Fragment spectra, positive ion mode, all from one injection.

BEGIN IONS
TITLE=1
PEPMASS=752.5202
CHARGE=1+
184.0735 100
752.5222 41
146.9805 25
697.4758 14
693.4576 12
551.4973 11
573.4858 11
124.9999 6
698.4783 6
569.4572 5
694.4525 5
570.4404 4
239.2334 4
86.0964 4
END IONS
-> Ion formula C40H76NNaO8P+; adduct and structure open. This ion alone may not settle the call. (p = 0.96). RT 11.2 min.
Peak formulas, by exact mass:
m/z 752.5222 C40H76NNaO8P+ precursor
m/z 697.4758 C37H71NaO8P+ loss of C3H5N
m/z 569.4572 C37H61O4+ loss of C3H15NNaO4P

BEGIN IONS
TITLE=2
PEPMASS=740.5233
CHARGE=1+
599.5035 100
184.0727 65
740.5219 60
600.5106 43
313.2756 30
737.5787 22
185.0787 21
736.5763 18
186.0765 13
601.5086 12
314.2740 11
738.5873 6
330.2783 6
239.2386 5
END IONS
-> Ion formula C41H75NO8P+; adduct and structure open. Likely class: Glycerophospholipids. (p = 1.00). RT 11.2 min.
Peak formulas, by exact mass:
m/z 740.5219 C41H75NO8P+ precursor
m/z 600.5106 C35H71NO4P+ loss of C6H4O4
m/z 599.5035 C39H67O4+ loss of C2H8NO4P
m/z 330.2783 C22H36NO+
m/z 313.2756 C22H35N+•
m/z 184.0727 C5H15NO4P+

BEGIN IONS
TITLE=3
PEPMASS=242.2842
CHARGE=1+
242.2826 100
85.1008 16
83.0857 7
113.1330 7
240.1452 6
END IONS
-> Ion formula C16H36N+; adduct and structure open. (p = 1.00). RT 11.5 min.
Peak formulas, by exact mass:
m/z 242.2826 C16H36N+ precursor
m/z 113.1330 C8H17+ loss of C8H19N
m/z 85.1008 C6H13+ loss of C10H23N
m/z 83.0857 C6H11+ loss of C10H25N

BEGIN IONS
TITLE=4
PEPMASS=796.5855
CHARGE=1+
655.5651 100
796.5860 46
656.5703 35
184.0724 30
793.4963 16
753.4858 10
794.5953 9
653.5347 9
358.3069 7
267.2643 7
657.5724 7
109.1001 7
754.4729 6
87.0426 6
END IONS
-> Ion formula C45H83NO8P+; adduct and structure open. (p = 0.98). RT 11.4 min.
Peak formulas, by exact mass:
m/z 796.5860 C45H83NO8P+ precursor
m/z 655.5651 C43H75O4+ loss of C2H8NO4P
m/z 184.0724 C5H15NO4P+
m/z 109.1001 C8H13+

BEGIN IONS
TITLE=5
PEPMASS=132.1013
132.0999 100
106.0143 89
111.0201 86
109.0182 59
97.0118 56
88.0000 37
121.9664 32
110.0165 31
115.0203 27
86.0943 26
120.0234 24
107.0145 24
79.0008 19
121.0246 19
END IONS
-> Unassigned. RT 11.5 min.

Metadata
MS platform: maXis
Study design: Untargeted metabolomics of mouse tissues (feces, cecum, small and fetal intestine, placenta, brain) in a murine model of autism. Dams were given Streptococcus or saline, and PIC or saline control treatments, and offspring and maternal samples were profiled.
Run type: pooled QC
Project: CalTech murine model autism study
MassIVE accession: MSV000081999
